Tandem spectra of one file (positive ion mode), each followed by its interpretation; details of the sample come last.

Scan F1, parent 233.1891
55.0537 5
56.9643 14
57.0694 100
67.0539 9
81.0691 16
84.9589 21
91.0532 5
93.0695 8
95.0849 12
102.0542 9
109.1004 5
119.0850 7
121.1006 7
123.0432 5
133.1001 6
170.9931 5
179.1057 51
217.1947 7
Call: The ion is C16H25O+. RT 6.0 min.
Annotated peaks: 133.1001 = C10H13+ (C6H12O lost); 121.1006 = C9H13+ (C7H12O lost); 119.0850 = C9H11+ (C7H14O lost); 109.1004 = C8H13+ (C8H12O lost); 95.0849 = C7H11+ (C9H14O lost); 93.0695 = C7H9+ (C9H16O lost); 91.0532 = C7H7+ (C9H18O lost); 81.0691 = C6H9+ (C10H16O lost); 67.0539 = C5H7+ (C11H18O lost); 57.0694 = C4H9+ (C12H16O lost); 55.0537 = C4H7+ (C12H18O lost)

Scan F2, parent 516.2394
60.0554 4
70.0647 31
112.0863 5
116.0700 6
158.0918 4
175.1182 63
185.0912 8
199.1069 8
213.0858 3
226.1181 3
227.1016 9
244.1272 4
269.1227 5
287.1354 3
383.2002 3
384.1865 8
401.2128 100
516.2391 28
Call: Likely formula C20H33N7O9 ([M+H]+, ion C20H34N7O9+). Class: Polypeptides. RT 6.4 min.
Chance of each structure for C20H33N7O9 [M+H]+: N=C(N)NCCCC(NC(=O)C(CCC(=O)O)NC(=O)C1CCCN1C(=O)C(N)CC(=O)O)C(=O)O (in silico): 12%; other: 88%
Annotated peaks: 516.2391 = precursor; 269.1227 = C11H17N4O4+; 199.1069 = C9H15N2O3+; 185.0912 = C8H13N2O3+; 175.1182 = C6H15N4O2+; 158.0918 = C6H12N3O2+; 116.0700 = C5H10NO2+; 112.0863 = C5H10N3+; 70.0647 = C4H8N+

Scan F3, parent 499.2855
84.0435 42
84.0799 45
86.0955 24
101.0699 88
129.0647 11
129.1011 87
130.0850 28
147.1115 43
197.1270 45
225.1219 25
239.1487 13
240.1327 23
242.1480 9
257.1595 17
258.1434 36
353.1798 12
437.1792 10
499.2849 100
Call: Likely formula C22H38N6O7 ([M+H]+, ion C22H39N6O7+). RT 6.1 min.
Chance of each structure for C22H38N6O7 [M+H]+: CC(C)CC(NC(=O)C1CCC(=O)N1)C(=O)NC(CCC(N)=O)C(=O)NC(CCCCN)C(=O)O (in silico): 9%; CCC(C)C(NC(=O)C1CCC(=O)N1)C(=O)NC(CCC(N)=O)C(=O)NC(CCCCN)C(=O)O (in silico): 8%; other: 83%
Annotated peaks: 499.2849 = precursor; 353.1798 = C16H25N4O5+ (C6H14N2O2 lost); 258.1434 = C11H20N3O4+; 257.1595 = C11H21N4O3+; 242.1480 = C11H20N3O3+; 240.1327 = C11H18N3O3+; 239.1487 = C11H19N4O2+; 225.1219 = C11H17N2O3+; 197.1270 = C10H17N2O2+; 147.1115 = C6H15N2O2+; 130.0850 = C6H12NO2+; 129.1011 = C6H13N2O+; 129.0647 = C5H9N2O2+; 101.0699 = C4H9N2O+; 86.0955 = C5H12N+; 84.0799 = C5H10N+; 84.0435 = C4H6NO+

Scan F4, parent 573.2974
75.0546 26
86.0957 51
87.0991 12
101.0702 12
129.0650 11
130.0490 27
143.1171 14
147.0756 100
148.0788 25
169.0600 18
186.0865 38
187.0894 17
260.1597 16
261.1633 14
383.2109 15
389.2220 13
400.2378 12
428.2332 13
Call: Likely formula C23H40N8O9 ([M+H]+, ion C23H41N8O9+). RT 5.8 min.
Annotated peaks: 428.2332 = C15H34N5O9+ (C8H7N3 lost); 400.2378 = C14H34N5O8+ (C9H7N3O lost); 260.1597 = C12H18N7+; 186.0865 = C7H12N3O3+; 169.0600 = C7H9N2O3+; 147.0756 = C5H11N2O3+; 143.1171 = C7H15N2O+; 130.0490 = C5H8NO3+; 129.0650 = C5H9N2O2+; 101.0702 = C4H9N2O+; 86.0957 = C5H12N+; 75.0546 = C2H7N2O+

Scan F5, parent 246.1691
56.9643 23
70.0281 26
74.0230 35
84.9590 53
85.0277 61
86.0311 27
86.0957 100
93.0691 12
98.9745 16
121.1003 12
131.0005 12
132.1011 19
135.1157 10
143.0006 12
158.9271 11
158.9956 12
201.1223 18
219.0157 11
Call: The ion is C12H24NO4+. RT 6.9 min.
Annotated peaks: 135.1157 = C10H15+ (C2H9NO4 lost); 132.1011 = C6H14NO2+ (C6H10O2 lost); 121.1003 = C9H13+ (C3H11NO4 lost); 93.0691 = C7H9+ (C5H15NO4 lost); 86.0957 = C5H12N+ (C7H12O4 lost); 85.0277 = C4H5O2+ (C8H19NO2 lost); 74.0230 = C2H4NO2+ (C10H20O2 lost); 70.0281 = C3H4NO+ (C9H20O3 lost)

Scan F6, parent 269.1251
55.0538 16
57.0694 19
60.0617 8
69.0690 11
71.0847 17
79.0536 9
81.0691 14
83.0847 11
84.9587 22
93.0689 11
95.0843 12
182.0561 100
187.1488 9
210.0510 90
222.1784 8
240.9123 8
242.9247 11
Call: The ion is C14H18N2NaO2+. Another ion of the same compound would help confirm this. RT 6.8 min.
Annotated peaks: 210.0510 = C11H9NNaO2+ (C3H9N lost); 182.0561 = C10H9NNaO+ (C4H9NO lost); 95.0843 = C7H11+ (C7H7N2NaO2 lost); 93.0689 = C7H9+ (C7H9N2NaO2 lost); 83.0847 = C6H11+ (C8H7N2NaO2 lost); 81.0691 = C6H9+ (C8H9N2NaO2 lost); 79.0536 = C6H7+ (C8H11N2NaO2 lost); 71.0847 = C5H11+ (C9H7N2NaO2 lost); 69.0690 = C5H9+; 57.0694 = C4H9+; 55.0538 = C4H7+

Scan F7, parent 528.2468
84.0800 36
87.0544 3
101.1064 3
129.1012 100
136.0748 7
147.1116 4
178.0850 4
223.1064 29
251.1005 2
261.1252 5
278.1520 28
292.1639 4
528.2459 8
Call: Likely formula C23H37N5O7S ([M+H]+, ion C23H38N5O7S+). RT 6.3 min.
Chance of each structure for C23H37N5O7S [M+H]+: CSCCC(NC(=O)C(CCCCN)NC(=O)C(Cc1ccc(O)cc1)NC(=O)C(N)CO)C(=O)O (in silico): 17%; other: 83%
Annotated peaks: 528.2459 = precursor; 223.1064 = C11H15N2O3+; 178.0850 = C10H12NO2+; 136.0748 = C8H10NO+; 129.1012 = C6H13N2O+; 84.0800 = C5H10N+

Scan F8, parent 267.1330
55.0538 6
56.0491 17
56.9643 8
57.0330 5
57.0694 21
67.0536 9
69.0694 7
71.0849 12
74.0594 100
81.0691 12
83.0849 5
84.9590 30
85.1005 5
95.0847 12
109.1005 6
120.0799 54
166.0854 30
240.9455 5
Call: [M+H]+ of C13H18N2O4: H-Thr-Phe-OH, CC(O)C(N)C(=O)NC(Cc1ccccc1)C(=O)O, or an isomer much like it. RT 6.7 min.
Chance of each structure for C13H18N2O4 [M+H]+: H-Thr-Phe-OH, CC(O)C(N)C(=O)NC(Cc1ccccc1)C(=O)O: 91%; other: 9%
Annotated peaks: 166.0854 = C9H12NO2+ (C4H7NO2 lost); 120.0799 = C8H10N+ (C5H9NO4 lost); 109.1005 = C8H13+ (C5H6N2O4 lost); 95.0847 = C7H11+ (C6H8N2O4 lost); 85.1005 = C6H13+ (C7H6N2O4 lost); 83.0849 = C6H11+ (C7H8N2O4 lost); 81.0691 = C6H9+ (C7H10N2O4 lost); 74.0594 = C3H8NO+ (C10H11NO3 lost); 71.0849 = C5H11+ (C8H8N2O4 lost); 69.0694 = C5H9+ (C8H10N2O4 lost); 67.0536 = C5H7+; 57.0694 = C4H9+; 57.0330 = C3H5O+; 56.0491 = C3H6N+; 55.0538 = C4H7+

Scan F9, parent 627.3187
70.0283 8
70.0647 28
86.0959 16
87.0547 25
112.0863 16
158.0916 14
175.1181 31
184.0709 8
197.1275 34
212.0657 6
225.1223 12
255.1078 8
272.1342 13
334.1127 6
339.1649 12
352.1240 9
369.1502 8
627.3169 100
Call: Likely formula C25H42N10O9 ([M+H]+, ion C25H43N10O9+). Class: Polypeptides. RT 6.3 min.
Annotated peaks: 627.3169 = precursor; 369.1502 = C16H23N3O7+•; 352.1240 = C16H20N2O7+•; 339.1649 = C16H19N8O+; 225.1223 = C11H17N2O3+; 197.1275 = C10H17N2O2+; 184.0709 = C7H10N3O3+; 175.1181 = C6H15N4O2+; 158.0916 = C6H12N3O2+; 112.0863 = C5H10N3+; 87.0547 = C3H7N2O+; 86.0959 = C5H12N+; 70.0647 = C4H8N+; 70.0283 = C3H4NO+

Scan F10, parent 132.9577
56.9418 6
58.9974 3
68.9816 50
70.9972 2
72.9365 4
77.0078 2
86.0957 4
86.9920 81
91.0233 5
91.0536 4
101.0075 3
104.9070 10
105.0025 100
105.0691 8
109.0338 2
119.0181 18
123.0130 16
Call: Not annotated. RT 6.8 min.

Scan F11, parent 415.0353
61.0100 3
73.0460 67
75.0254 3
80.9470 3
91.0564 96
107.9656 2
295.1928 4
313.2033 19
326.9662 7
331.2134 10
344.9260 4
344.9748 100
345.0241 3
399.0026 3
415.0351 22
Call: Unassigned. RT 5.8 min.

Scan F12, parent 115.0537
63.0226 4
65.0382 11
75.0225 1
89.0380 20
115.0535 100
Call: The ion is C9H7+. RT 6.5 min.
Annotated peaks: 115.0535 = precursor; 89.0380 = C7H5+ (C2H2 lost); 65.0382 = C5H5+ (C4H2 lost); 63.0226 = C5H3+ (C4H4 lost)

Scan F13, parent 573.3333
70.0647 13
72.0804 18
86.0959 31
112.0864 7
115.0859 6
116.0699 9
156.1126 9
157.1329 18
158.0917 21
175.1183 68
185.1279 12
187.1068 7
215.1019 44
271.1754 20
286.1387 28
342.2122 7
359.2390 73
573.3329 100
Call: Likely formula C24H44N8O8 ([M+H]+, ion C24H45N8O8+). RT 6.4 min.
Chance of each structure for C24H44N8O8 [M+H]+: CC(C)CC(NC(=O)C(C)NC(=O)C(CC(=O)O)NC(=O)C(N)C(C)C)C(=O)NC(CCCNC(=N)N)C(=O)O (in silico): 12%; other: 88%
Annotated peaks: 573.3329 = precursor; 286.1387 = C13H16N7O+; 187.1068 = C8H15N2O3+; 185.1279 = C9H17N2O2+; 175.1183 = C6H15N4O2+; 158.0917 = C6H12N3O2+; 157.1329 = C8H17N2O+; 156.1126 = C7H14N3O+; 116.0699 = C5H10NO2+; 115.0859 = C5H11N2O+; 112.0864 = C5H10N3+; 86.0959 = C5H12N+; 72.0804 = C4H10N+; 70.0647 = C4H8N+

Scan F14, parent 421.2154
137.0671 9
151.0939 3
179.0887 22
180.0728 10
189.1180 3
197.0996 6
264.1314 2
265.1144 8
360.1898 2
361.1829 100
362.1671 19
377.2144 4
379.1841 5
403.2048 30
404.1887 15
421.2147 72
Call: Likely formula C17H30N6O5 ([M+Na]+, ion C17H30N6NaO5+). RT 6.1 min.
Chance of each structure for C17H30N6O5 [M+Na]+: CC(C)CC(NC(=O)C1CCC(=O)N1)C(=O)NC(CCCN=C(N)N)C(=O)O: 18%; Pyroglutamylisoleucylarginine, CCC(C)C(NC(=O)C1CCC(=O)N1)C(=O)NC(CCCN=C(N)N)C(=O)O: 7%; other: 75%
Annotated peaks: 421.2147 = precursor; 404.1887 = C17H27N5NaO5+ (NH3 lost); 362.1671 = C16H25N3NaO5+ (CH5N3 lost); 361.1829 = C16H26N4NaO4+ (CH4N2O lost); 265.1144 = C11H18N2NaO4+ (C6H12N4O lost); 197.0996 = C6H14N4NaO2+; 180.0728 = C6H11N3NaO2+; 179.0887 = C6H12N4NaO+; 137.0671 = C5H10N2NaO+

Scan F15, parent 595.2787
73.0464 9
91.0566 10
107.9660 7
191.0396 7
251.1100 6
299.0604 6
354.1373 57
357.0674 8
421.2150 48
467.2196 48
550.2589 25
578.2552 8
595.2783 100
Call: Likely formula C23H40N8O9 ([M+Na]+, ion C23H40N8NaO9+). Another ion of the same compound would help confirm this. RT 5.8 min.
Annotated peaks: 595.2783 = precursor; 467.2196 = C18H32N6NaO7+ (C5H8N2O2 lost)

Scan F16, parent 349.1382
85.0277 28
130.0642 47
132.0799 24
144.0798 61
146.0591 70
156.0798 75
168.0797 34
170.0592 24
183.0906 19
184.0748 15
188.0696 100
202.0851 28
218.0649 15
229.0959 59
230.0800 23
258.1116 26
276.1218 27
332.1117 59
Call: The ion is C17H21N2O6+. RT 6.5 min.
Annotated peaks: 276.1218 = C15H18NO4+ (C2H3NO2 lost); 230.0800 = C13H12NO3+ (C4H9NO3 lost); 229.0959 = C13H13N2O2+ (C4H8O4 lost); 218.0649 = C8H12NO6+ (C9H9N lost); 202.0851 = C12H12NO2+ (C5H9NO4 lost); 188.0696 = C11H10NO2+ (C6H11NO4 lost); 184.0748 = C12H10NO+ (C5H11NO5 lost); 183.0906 = C12H11N2+ (C5H10O6 lost); 170.0592 = C11H8NO+ (C6H13NO5 lost); 168.0797 = C12H10N+ (C5H11NO6 lost); 156.0798 = C11H10N+ (C6H11NO6 lost); 146.0591 = C9H8NO+; 144.0798 = C10H10N+; 132.0799 = C9H10N+; 130.0642 = C9H8N+; 85.0277 = C4H5O2+

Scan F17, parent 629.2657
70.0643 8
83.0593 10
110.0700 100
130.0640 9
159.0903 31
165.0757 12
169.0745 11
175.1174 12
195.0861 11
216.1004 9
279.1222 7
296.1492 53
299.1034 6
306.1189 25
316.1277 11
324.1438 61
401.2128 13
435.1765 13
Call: Likely formula C28H36N8O9 ([M+H]+, ion C28H37N8O9+). RT 6.3 min.
Chance of each structure for C28H36N8O9 [M+H]+: CC(NC(=O)C(CO)NC(=O)C(CCC(=O)O)NC(=O)C(Cc1c[nH]c2ccccc12)NC(=O)C(N)Cc1cnc[nH]1)C(=O)O (in silico): 18%; other: 82%
Annotated peaks: 324.1438 = C17H18N5O2+; 306.1189 = C15H18N2O5+•; 296.1492 = C16H18N5O+; 279.1222 = C16H15N4O+; 216.1004 = C13H14NO2+; 195.0861 = C8H11N4O2+; 175.1174 = C6H15N4O2+; 169.0745 = C11H9N2+; 165.0757 = C7H9N4O+; 159.0903 = C10H11N2+; 130.0640 = C9H8N+; 110.0700 = C5H8N3+; 83.0593 = C4H7N2+; 70.0643 = C4H8N+

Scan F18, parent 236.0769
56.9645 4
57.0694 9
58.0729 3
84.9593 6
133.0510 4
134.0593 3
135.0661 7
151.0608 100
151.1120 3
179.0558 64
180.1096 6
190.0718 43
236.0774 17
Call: Likely formula C9H9N5O3 ([M+H]+, ion C9H10N5O3+). Class: Carboxylic acids and derivatives. RT 7.0 min.
Chance of each structure for C9H9N5O3 [M+H]+: Cn1cnc2c(C(=O)NCC(=O)O)ncnc21 (in silico): 13%; other: 87%
Annotated peaks: 236.0774 = precursor; 190.0718 = C8H8N5O+ (CH2O2 lost); 179.0558 = C7H7N4O2+ (C2H3NO lost); 151.0608 = C6H7N4O+ (C3H3NO2 lost); 135.0661 = C6H7N4+ (C3H3NO3 lost)

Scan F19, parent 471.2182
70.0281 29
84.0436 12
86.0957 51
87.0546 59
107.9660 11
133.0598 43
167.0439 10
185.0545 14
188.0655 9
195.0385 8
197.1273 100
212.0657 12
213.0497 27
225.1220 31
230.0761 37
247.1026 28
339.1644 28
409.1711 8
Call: Likely formula C19H30N6O8 ([M+H]+, ion C19H31N6O8+). RT 6.7 min.
Chance of each structure for C19H30N6O8 [M+H]+: CC(C)CC(NC(=O)C1CCC(=O)N1)C(=O)NC(CC(N)=O)C(=O)NC(CC(N)=O)C(=O)O (in silico): 7%; CCC(C)C(NC(=O)C1CCC(=O)N1)C(=O)NC(CC(N)=O)C(=O)NC(CC(N)=O)C(=O)O (in silico): 4%; other: 89%
Annotated peaks: 339.1644 = C15H23N4O5+ (C4H8N2O3 lost); 247.1026 = C8H15N4O5+; 230.0761 = C8H12N3O5+; 225.1220 = C11H17N2O3+; 212.0657 = C8H10N3O4+; 197.1273 = C10H17N2O2+; 195.0385 = C8H7N2O4+; 188.0655 = C6H10N3O4+; 185.0545 = C7H9N2O4+; 167.0439 = C7H7N2O3+; 133.0598 = C4H9N2O3+; 87.0546 = C3H7N2O+; 86.0957 = C5H12N+; 84.0436 = C4H6NO+; 70.0281 = C3H4NO+

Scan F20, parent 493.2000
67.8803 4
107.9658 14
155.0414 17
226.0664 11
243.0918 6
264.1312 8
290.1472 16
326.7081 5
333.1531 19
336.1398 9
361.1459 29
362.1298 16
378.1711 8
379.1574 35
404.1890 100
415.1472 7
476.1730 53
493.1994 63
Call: Likely formula C19H30N6O8 ([M+Na]+, ion C19H30N6NaO8+). Another ion of the same compound would help confirm this. RT 6.7 min.
Annotated peaks: 493.1994 = precursor; 476.1730 = C19H27N5NaO8+ (NH3 lost); 404.1890 = C19H26N5O5+ (H4NNaO3 lost); 378.1711 = C15H25N5NaO5+ (C4H5NO3 lost); 362.1298 = C15H21N3NaO6+ (C4H9N3O2 lost); 361.1459 = C15H22N4NaO5+ (C4H8N2O3 lost); 333.1531 = C16H21N4O4+ (C3H9N2NaO4 lost); 290.1472 = C15H20N3O3+; 243.0918 = C5H15N4O7+; 226.0664 = C8H13NNaO5+; 155.0414 = C4H8N2NaO3+

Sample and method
Organism: Homo sapiens
Acquired on: Orbitrap Fusion Lumos
Study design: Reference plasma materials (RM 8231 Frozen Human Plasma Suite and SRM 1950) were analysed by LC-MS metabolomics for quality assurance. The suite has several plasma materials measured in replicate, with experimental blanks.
Group: suite 3 material B
Extract: cold ethanol protein precipitation
Method: C18 HSS T3, positive mode
Material: plasma (NIST RM 8231 suite)
Title: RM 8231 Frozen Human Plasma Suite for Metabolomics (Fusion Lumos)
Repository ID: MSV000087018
